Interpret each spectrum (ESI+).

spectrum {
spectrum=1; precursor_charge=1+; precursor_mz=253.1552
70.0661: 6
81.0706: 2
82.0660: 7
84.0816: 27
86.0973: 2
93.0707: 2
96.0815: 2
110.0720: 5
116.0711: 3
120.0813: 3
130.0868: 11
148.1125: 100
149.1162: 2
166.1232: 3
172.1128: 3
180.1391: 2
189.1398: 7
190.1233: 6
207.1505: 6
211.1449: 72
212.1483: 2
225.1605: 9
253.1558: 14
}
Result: The ion is C13H21N2O3+. Class: Carboxylic acids and derivatives. It comes off at 610 s.
Peaks:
- 253.1558: C13H21N2O3+ (precursor)
- 225.1605: C12H21N2O2+ (loss of CO)
- 211.1449: C11H19N2O2+ (loss of C2H2O)
- 207.1505: C12H19N2O+ (loss of CH2O2)
- 190.1233: C12H16NO+ (loss of CH5NO2)
- 189.1398: C12H17N2+ (loss of CH2O2 + H2O)
- 148.1125: C10H14N+
- 130.0868: C6H12NO2+
- 84.0816: C5H10N+
- 82.0660: C5H8N+
- 70.0661: C4H8N+

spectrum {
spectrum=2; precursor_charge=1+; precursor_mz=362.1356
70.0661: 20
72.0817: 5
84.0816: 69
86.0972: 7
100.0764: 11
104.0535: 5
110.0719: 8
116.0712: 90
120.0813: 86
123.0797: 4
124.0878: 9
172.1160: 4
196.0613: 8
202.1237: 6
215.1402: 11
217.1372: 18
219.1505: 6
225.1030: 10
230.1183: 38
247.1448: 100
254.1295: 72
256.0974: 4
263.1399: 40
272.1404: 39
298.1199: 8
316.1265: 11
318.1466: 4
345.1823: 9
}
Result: C17H20N3O6+ fits the precursor and fragments; [M+H]+ of C17H19N3O6. Structure not assigned. It comes off at 612 s.
Peaks:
- 318.1466: C16H20N3O4+ (loss of CO2)
- 298.1199: C16H16N3O3+ (loss of CH2O2 + H2O)
- 272.1404: C15H18N3O2+ (loss of C2H2O4)
- 263.1399: C14H19N2O3+ (loss of C3HNO3)
- 254.1295: C15H16N3O+
- 247.1448: C14H19N2O2+
- 230.1183: C14H16NO2+
- 225.1030: C14H13N2O+
- 202.1237: C13H16NO+
- 196.0613: C9H10NO4+
- 124.0878: C6H10N3+
- 120.0813: C8H10N+
- 116.0712: C5H10NO2+
- 110.0719: C5H8N3+
- 100.0764: C5H10NO+
- 86.0972: C5H12N+
- 84.0816: C5H10N+
- 72.0817: C4H10N+
- 70.0661: C4H8N+

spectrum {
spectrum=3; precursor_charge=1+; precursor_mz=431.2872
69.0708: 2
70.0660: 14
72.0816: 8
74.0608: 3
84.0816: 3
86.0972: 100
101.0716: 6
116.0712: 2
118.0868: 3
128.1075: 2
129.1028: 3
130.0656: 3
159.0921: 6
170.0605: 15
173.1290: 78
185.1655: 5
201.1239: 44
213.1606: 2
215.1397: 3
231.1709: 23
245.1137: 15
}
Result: Likely formula C20H38N4O6 ([M+H]+, ion C20H39N4O6+). It comes off at 601 s.
Peaks:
- 245.1137: C10H17N2O5+
- 231.1709: C11H23N2O3+
- 201.1239: C9H17N2O3+
- 185.1655: C10H21N2O+
- 173.1290: C8H17N2O2+
- 170.0605: C11H8NO+
- 159.0921: C10H11N2+
- 101.0716: C4H9N2O+
- 86.0972: C5H12N+
- 72.0816: C4H10N+
- 70.0660: C4H8N+

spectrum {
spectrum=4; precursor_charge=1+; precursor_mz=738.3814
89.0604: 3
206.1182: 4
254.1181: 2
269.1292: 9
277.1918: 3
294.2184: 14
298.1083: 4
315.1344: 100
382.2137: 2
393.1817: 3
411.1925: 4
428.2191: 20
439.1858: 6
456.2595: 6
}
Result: Unknown. It comes off at 605 s.

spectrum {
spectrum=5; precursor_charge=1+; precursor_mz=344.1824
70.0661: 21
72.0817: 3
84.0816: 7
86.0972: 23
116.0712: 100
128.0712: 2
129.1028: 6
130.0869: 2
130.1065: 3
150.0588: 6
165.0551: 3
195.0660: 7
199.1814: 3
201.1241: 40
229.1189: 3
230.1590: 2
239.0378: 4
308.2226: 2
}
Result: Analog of Valylproline (CC(C)C(N)C(=O)N1CCCC1C(=O)O); mass difference +129.0426, +C5H7NO3. Formula C15H25N3O6, [M+H]+. The formula is firmer than the structure. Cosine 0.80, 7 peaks. It comes off at 611 s.
Peaks:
- 201.1241: C9H17N2O3+
- 130.0869: C6H12NO2+
- 129.1028: C6H13N2O+
- 116.0712: C5H10NO2+
- 86.0972: C5H12N+
- 84.0816: C5H10N+
- 72.0817: C4H10N+
- 70.0661: C4H8N+

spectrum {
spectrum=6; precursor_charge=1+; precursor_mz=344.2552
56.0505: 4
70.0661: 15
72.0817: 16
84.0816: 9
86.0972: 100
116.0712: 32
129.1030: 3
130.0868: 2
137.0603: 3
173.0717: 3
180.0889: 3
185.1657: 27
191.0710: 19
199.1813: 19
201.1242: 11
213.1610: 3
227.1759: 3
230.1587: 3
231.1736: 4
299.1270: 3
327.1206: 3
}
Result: Likely formula C17H33N3O4 ([M+H]+, ion C17H34N3O4+). It comes off at 617 s.
Peaks:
- 201.1242: C9H17N2O3+
- 199.1813: C11H23N2O+
- 185.1657: C10H21N2O+
- 116.0712: C5H10NO2+
- 86.0972: C5H12N+
- 84.0816: C5H10N+
- 72.0817: C4H10N+
- 70.0661: C4H8N+
- 56.0505: C3H6N+

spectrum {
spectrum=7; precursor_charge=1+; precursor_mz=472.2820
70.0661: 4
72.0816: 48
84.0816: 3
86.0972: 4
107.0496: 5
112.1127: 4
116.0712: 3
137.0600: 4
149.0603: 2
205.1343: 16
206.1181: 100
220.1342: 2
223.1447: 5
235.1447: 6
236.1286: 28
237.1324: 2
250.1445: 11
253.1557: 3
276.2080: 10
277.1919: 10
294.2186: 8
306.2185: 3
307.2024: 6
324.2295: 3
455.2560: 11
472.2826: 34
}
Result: Likely formula C26H37N3O5 ([M+H]+, ion C26H38N3O5+). Class: Phenols. It comes off at 618 s.
Peaks:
- 472.2826: C26H38N3O5+ (precursor)
- 455.2560: C26H35N2O5+ (loss of NH3)
- 307.2024: C17H27N2O3+
- 294.2186: C16H28N3O2+
- 277.1919: C16H25N2O2+
- 276.2080: C16H26N3O+
- 250.1445: C14H20NO3+
- 236.1286: C13H18NO3+
- 235.1447: C13H19N2O2+
- 223.1447: C12H19N2O2+
- 206.1181: C12H16NO2+
- 205.1343: C12H17N2O+
- 107.0496: C7H7O+
- 86.0972: C5H12N+
- 72.0816: C4H10N+
- 70.0661: C4H8N+
Chance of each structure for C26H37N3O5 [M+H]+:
- COc1cc(CCC(=O)NCCCN(CCCCN)C(=O)CCc2ccc(O)cc2)ccc1O (in silico) (0.12)
- COc1cc(CCC(=O)N(CCCCN)CCCNC(=O)CCc2ccc(O)cc2)ccc1O (in silico) (0.05)
- other (0.83)

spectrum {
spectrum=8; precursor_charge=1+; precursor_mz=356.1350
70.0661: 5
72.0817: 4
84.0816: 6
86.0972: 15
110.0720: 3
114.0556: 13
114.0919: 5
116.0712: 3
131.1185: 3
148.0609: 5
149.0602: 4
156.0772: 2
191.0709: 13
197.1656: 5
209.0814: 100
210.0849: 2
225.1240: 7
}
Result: Likely formula C16H21NO8 ([M+H]+, ion C16H22NO8+). It comes off at 598 s.
Peaks:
- 209.0814: C11H13O4+
- 191.0709: C11H11O3+
- 148.0609: C5H10NO4+
- 114.0919: C6H12NO+
- 114.0556: C5H8NO2+
- 86.0972: C5H12N+
- 84.0816: C5H10N+
- 70.0661: C4H8N+

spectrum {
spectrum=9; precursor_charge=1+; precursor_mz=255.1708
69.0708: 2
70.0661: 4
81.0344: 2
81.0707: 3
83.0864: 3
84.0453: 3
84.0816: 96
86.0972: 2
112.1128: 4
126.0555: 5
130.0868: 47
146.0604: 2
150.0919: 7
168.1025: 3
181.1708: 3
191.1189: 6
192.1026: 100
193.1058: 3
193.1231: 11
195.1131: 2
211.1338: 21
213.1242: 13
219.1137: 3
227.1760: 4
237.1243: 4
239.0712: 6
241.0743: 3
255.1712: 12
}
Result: The ion is C13H23N2O3+. It comes off at 614 s.
Peaks:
- 255.1712: C13H23N2O3+ (precursor)
- 227.1760: C12H23N2O2+ (loss of CO)
- 213.1242: C10H17N2O3+ (loss of C3H6)
- 211.1338: C12H19O3+ (loss of CH4N2)
- 193.1231: C12H17O2+ (loss of CH6N2O)
- 192.1026: C11H14NO2+ (loss of C2H9NO)
- 191.1189: C11H15N2O+ (loss of C2H8O2)
- 150.0919: C9H12NO+
- 130.0868: C6H12NO2+
- 126.0555: C6H8NO2+
- 112.1128: C7H14N+
- 84.0816: C5H10N+
- 70.0661: C4H8N+

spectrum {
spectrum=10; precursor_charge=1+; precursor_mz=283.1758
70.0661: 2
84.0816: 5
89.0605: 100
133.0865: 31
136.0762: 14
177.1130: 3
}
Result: [M+H]+ of C12H26O7: Hexaethylene glycol, OCCOCCOCCOCCOCCOCCO. Class: Organooxygen compounds. It comes off at 619 s.
Peaks:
- 133.0865: C6H13O3+
- 89.0605: C4H9O2+
Chance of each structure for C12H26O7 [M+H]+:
- Hexaethylene glycol, OCCOCCOCCOCCOCCOCCO (0.92)
- other (0.08)

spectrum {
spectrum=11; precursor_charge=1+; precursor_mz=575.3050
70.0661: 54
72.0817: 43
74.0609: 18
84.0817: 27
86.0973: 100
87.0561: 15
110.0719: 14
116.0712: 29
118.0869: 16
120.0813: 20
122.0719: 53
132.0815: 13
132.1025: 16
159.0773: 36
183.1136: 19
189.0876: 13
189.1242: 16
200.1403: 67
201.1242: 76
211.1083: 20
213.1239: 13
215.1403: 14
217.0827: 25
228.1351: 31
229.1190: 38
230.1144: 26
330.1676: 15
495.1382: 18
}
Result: Likely formula C24H42N6O10 ([M+H]+, ion C24H43N6O10+). It comes off at 617 s.
Peaks:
- 330.1676: C14H24N3O6+
- 230.1144: C9H16N3O4+
- 229.1190: C10H17N2O4+
- 228.1351: C10H18N3O3+
- 217.0827: C8H13N2O5+
- 215.1403: C10H19N2O3+
- 213.1239: C10H17N2O3+
- 211.1083: C10H15N2O3+
- 201.1242: C9H17N2O3+
- 200.1403: C9H18N3O2+
- 189.1242: C8H17N2O3+
- 189.0876: C7H13N2O4+
- 183.1136: C9H15N2O2+
- 159.0773: C6H11N2O3+
- 132.1025: C6H14NO2+
- 132.0815: C9H10N+
- 122.0719: C6H8N3+
- 120.0813: C8H10N+
- 118.0869: C5H12NO2+
- 116.0712: C5H10NO2+
- 110.0719: C5H8N3+
- 87.0561: C3H7N2O+
- 86.0973: C5H12N+
- 84.0817: C5H10N+
- 74.0609: C3H8NO+
- 72.0817: C4H10N+
- 70.0661: C4H8N+

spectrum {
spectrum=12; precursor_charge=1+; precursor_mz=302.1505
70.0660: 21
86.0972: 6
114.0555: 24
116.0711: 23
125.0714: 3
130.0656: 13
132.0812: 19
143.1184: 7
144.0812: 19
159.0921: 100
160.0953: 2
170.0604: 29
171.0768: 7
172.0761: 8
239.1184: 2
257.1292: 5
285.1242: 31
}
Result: [M+H]+ of C16H19N3O3. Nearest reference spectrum trp-pro, NC(Cc1c[nH]c2ccccc12)C(=O)N1CCCC1C(=O)O; the fit is partial, so an isomer is as likely. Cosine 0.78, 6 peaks. It comes off at 615 s.
Peaks:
- 285.1242: C16H17N2O3+ (loss of NH3)
- 257.1292: C15H17N2O2+ (loss of CH3NO)
- 170.0604: C11H8NO+
- 159.0921: C10H11N2+
- 144.0812: C10H10N+
- 132.0812: C9H10N+

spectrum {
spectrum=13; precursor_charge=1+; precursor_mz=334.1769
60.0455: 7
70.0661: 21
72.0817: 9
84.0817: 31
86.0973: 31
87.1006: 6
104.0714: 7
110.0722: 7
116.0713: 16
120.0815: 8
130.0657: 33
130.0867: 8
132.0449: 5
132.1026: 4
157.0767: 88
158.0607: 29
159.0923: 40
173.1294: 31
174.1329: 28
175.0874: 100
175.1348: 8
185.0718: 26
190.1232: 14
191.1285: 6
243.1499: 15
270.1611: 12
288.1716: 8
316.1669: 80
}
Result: The ion is C17H24N3O4+. It comes off at 616 s.
Peaks:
- 316.1669: C17H22N3O3+ (loss of H2O)
- 288.1716: C16H22N3O2+ (loss of CH2O2)
- 270.1611: C16H20N3O+ (loss of CH2O2 + H2O)
- 243.1499: C15H19N2O+ (loss of C2H5NO3)
- 190.1232: C12H16NO+
- 185.0718: C11H9N2O+
- 175.0874: C10H11N2O+
- 173.1294: C8H17N2O2+
- 159.0923: C10H11N2+
- 158.0607: C10H8NO+
- 157.0767: C10H9N2+
- 132.1026: C6H14NO2+
- 132.0449: C8H6NO+
- 130.0867: C6H12NO2+
- 130.0657: C9H8N+
- 120.0815: C8H10N+
- 116.0713: C5H10NO2+
- 110.0722: C5H8N3+
- 104.0714: C4H10NO2+
- 86.0973: C5H12N+
- 84.0817: C5H10N+
- 72.0817: C4H10N+
- 70.0661: C4H8N+
- 60.0455: C2H6NO+

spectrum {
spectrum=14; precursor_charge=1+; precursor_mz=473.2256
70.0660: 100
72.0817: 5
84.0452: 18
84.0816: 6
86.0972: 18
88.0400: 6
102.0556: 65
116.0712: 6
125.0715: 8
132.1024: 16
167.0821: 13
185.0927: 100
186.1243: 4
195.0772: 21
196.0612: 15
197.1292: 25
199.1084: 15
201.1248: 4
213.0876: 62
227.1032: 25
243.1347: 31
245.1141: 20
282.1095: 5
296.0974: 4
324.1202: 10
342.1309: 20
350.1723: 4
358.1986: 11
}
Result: Likely formula C20H32N4O9 ([M+H]+, ion C20H33N4O9+). It comes off at 599 s.
Peaks:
- 358.1986: C16H28N3O6+
- 350.1723: C17H24N3O5+
- 342.1309: C14H20N3O7+
- 324.1202: C14H18N3O6+
- 282.1095: C12H16N3O5+
- 245.1141: C10H17N2O5+
- 243.1347: C11H19N2O4+
- 227.1032: C10H15N2O4+
- 213.0876: C9H13N2O4+
- 199.1084: C9H15N2O3+
- 197.1292: C10H17N2O2+
- 196.0612: C9H10NO4+
- 195.0772: C9H11N2O3+
- 186.1243: C8H16N3O2+
- 185.0927: C8H13N2O3+
- 167.0821: C8H11N2O2+
- 132.1024: C6H14NO2+
- 125.0715: C6H9N2O+
- 116.0712: C5H10NO2+
- 102.0556: C4H8NO2+
- 88.0400: C3H6NO2+
- 86.0972: C5H12N+
- 84.0816: C5H10N+
- 84.0452: C4H6NO+
- 72.0817: C4H10N+
- 70.0660: C4H8N+

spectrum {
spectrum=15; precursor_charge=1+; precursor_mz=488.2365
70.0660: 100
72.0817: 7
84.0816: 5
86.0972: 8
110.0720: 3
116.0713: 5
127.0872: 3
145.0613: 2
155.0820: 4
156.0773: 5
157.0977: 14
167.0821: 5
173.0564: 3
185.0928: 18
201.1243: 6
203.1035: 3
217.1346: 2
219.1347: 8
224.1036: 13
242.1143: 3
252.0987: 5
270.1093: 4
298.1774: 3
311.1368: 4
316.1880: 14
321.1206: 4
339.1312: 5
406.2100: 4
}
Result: Likely formula C20H33N5O9 ([M+H]+, ion C20H34N5O9+). It comes off at 600 s.
Peaks:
- 339.1312: C14H19N4O6+
- 316.1880: C14H26N3O5+
- 252.0987: C11H14N3O4+
- 224.1036: C10H14N3O3+
- 219.1347: C9H19N2O4+
- 201.1243: C9H17N2O3+
- 185.0928: C8H13N2O3+
- 167.0821: C8H11N2O2+
- 157.0977: C7H13N2O2+
- 156.0773: C6H10N3O2+
- 116.0713: C5H10NO2+
- 86.0972: C5H12N+
- 84.0816: C5H10N+
- 72.0817: C4H10N+
- 70.0660: C4H8N+

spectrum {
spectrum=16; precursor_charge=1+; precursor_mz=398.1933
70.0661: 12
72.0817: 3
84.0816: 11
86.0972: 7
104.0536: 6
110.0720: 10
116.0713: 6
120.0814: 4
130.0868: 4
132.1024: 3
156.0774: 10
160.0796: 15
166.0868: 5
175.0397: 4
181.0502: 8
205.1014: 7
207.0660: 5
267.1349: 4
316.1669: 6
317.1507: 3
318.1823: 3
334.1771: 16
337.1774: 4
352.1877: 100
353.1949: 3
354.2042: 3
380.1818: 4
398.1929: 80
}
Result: Best ion formula, uncertain: C18H28N3O7+. This ion alone may not settle the call. It comes off at 619 s.
Peaks:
- 398.1929: C18H28N3O7+ (precursor)
- 352.1877: C17H26N3O5+ (loss of CH2O2)
- 337.1774: C17H25N2O5+ (loss of CH3NO2)
- 334.1771: C17H24N3O4+ (loss of CH2O2 + H2O)
- 316.1669: C17H22N3O3+ (loss of CH6O4)
- 267.1349: C13H19N2O4+
- 207.0660: C11H11O4+
- 205.1014: C16H13+
- 181.0502: C9H9O4+
- 166.0868: C9H12NO2+
- 156.0774: C6H10N3O2+
- 120.0814: C8H10N+
- 116.0713: C5H10NO2+
- 110.0720: C5H8N3+
- 86.0972: C5H12N+
- 84.0816: C5H10N+
- 70.0661: C4H8N+

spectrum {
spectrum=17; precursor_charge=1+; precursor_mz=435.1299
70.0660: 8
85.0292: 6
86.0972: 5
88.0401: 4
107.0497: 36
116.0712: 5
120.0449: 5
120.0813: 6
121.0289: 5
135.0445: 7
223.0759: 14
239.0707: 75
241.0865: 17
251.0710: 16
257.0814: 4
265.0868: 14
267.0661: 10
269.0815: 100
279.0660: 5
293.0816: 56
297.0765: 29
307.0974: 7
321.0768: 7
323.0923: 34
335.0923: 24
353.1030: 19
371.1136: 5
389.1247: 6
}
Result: The ion is C21H23O10+. It comes off at 619 s.
Peaks:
- 389.1247: C20H21O8+ (loss of CH2O2)
- 371.1136: C20H19O7+ (loss of CH2O2 + H2O)
- 353.1030: C20H17O6+ (loss of CH6O4)
- 335.0923: C20H15O5+
- 323.0923: C19H15O5+
- 321.0768: C19H13O5+
- 307.0974: C19H15O4+
- 297.0765: C17H13O5+
- 293.0816: C18H13O4+
- 269.0815: C16H13O4+
- 267.0661: C16H11O4+
- 265.0868: C17H13O3+
- 257.0814: C15H13O4+
- 251.0710: C16H11O3+
- 241.0865: C15H13O3+
- 239.0707: C15H11O3+
- 223.0759: C15H11O2+
- 135.0445: C8H7O2+
- 121.0289: C7H5O2+
- 107.0497: C7H7O+
- 85.0292: C4H5O2+

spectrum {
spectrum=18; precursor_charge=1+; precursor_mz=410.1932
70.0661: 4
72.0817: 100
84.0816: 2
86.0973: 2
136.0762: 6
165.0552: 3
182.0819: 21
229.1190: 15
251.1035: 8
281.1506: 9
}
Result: Likely formula C19H27N3O7 ([M+H]+, ion C19H28N3O7+). It comes off at 618 s.
Peaks:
- 281.1506: C14H21N2O4+
- 251.1035: C12H15N2O4+
- 229.1190: C10H17N2O4+
- 182.0819: C9H12NO3+
- 136.0762: C8H10NO+
- 72.0817: C4H10N+
Chance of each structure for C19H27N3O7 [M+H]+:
- CC(C)C(NC(=O)CCC(N)C(=O)O)C(=O)NC(Cc1ccc(O)cc1)C(=O)O (in silico) (0.07)
- Val-Glu-Tyr, CC(C)C(N)C(=O)NC(CCC(=O)O)C(=O)NC(Cc1ccc(O)cc1)C(=O)O (0.05)
- Glu-Val-Tyr, CC(C)C(NC(=O)C(N)CCC(=O)O)C(=O)NC(Cc1ccc(O)cc1)C(=O)O (0.03)
- other (0.85)

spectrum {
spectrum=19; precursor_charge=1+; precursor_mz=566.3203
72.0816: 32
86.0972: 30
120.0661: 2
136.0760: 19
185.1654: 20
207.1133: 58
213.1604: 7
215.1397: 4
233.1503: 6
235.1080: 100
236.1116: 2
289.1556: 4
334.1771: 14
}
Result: Likely formula C27H43N5O8 ([M+H]+, ion C27H44N5O8+). Class: Polypeptides. It comes off at 600 s.
Peaks:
- 334.1771: C17H24N3O4+
- 289.1556: C16H21N2O3+
- 233.1503: C10H21N2O4+
- 213.1604: C11H21N2O2+
- 207.1133: C11H15N2O2+
- 185.1654: C10H21N2O+
- 136.0760: C8H10NO+
- 86.0972: C5H12N+
- 72.0816: C4H10N+
Chance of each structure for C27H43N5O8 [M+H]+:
- CCC(C)C(NC(=O)C(NC(=O)C(Cc1ccc(O)cc1)NC(=O)C(C)N)C(C)C)C(=O)NC(C(=O)O)C(C)O (in silico) (0.13)
- other (0.87)

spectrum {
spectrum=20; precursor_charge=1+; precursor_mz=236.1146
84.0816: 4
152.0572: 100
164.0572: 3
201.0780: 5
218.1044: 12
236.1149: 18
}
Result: Likely formula C10H13N5O2 ([M+H]+, ion C10H14N5O2+). Class: Imidazopyrimidines. It comes off at 615 s.
Peaks:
- 236.1149: C10H14N5O2+ (precursor)
- 218.1044: C10H12N5O+ (loss of H2O)
- 201.0780: C10H9N4O+ (loss of H2O + NH3)
- 152.0572: C5H6N5O+ (loss of C5H8O)

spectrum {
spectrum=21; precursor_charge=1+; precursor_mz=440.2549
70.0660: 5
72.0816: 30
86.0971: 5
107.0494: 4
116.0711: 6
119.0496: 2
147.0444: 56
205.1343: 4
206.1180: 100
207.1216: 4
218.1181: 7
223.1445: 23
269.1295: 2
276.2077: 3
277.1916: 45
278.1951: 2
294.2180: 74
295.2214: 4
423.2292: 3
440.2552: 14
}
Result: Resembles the [M+H]+ spectrum of Dicoumaroyl Spermidine (O=C(C=Cc1ccc(O)cc1)NCCCCNCCCNC(=O)C=Cc1ccc(O)cc1, m/z 438.2387); the precursor differs by +H2. Ion C25H34N3O4+, neutral C25H33N3O4. Most simply two more hydrogens (a reduced form), position undetermined. The formula is firmer than the structure. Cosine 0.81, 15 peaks. It comes off at 607 s.
Peaks:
- 440.2552: C25H34N3O4+ (precursor)
- 423.2292: C25H31N2O4+ (loss of NH3)
- 294.2180: C16H28N3O2+
- 277.1916: C16H25N2O2+
- 276.2077: C16H26N3O+
- 223.1445: C12H19N2O2+
- 206.1180: C12H16NO2+
- 205.1343: C12H17N2O+
- 147.0444: C9H7O2+
- 119.0496: C8H7O+
- 72.0816: C4H10N+

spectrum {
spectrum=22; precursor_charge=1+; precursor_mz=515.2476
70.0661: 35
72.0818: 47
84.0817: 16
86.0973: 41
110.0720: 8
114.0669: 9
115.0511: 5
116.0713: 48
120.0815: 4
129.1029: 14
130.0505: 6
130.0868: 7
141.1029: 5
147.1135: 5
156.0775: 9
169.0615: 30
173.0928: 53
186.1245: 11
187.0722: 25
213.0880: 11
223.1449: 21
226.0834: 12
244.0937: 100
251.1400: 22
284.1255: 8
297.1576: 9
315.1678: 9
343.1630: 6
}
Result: Likely formula C21H34N6O9 ([M+H]+, ion C21H35N6O9+). It comes off at 610 s.
Peaks:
- 343.1630: C14H23N4O6+
- 297.1576: C13H21N4O4+
- 284.1255: C12H18N3O5+
- 251.1400: C13H19N2O3+
- 244.0937: C9H14N3O5+
- 226.0834: C9H12N3O4+
- 223.1449: C12H19N2O2+
- 213.0880: C9H13N2O4+
- 187.0722: C7H11N2O4+
- 186.1245: C8H16N3O2+
- 173.0928: C7H13N2O3+
- 169.0615: C7H9N2O3+
- 156.0775: C6H10N3O2+
- 147.1135: C6H15N2O2+
- 141.1029: C7H13N2O+
- 130.0868: C6H12NO2+
- 130.0505: C5H8NO3+
- 129.1029: C6H13N2O+
- 120.0815: C8H10N+
- 116.0713: C5H10NO2+
- 115.0511: C4H7N2O2+
- 114.0669: C4H8N3O+
- 110.0720: C5H8N3+
- 86.0973: C5H12N+
- 84.0817: C5H10N+
- 72.0818: C4H10N+
- 70.0661: C4H8N+

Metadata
Source: Mus musculus
Acquired on: Q-Exactive
Study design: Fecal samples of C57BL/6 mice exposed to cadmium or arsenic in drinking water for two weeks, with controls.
Time: 2 weeks exposure
Material: feces
Method: nanoLC Q-Exactive positive DDA
Strain: C57BL/6
Medium: drinking water
Data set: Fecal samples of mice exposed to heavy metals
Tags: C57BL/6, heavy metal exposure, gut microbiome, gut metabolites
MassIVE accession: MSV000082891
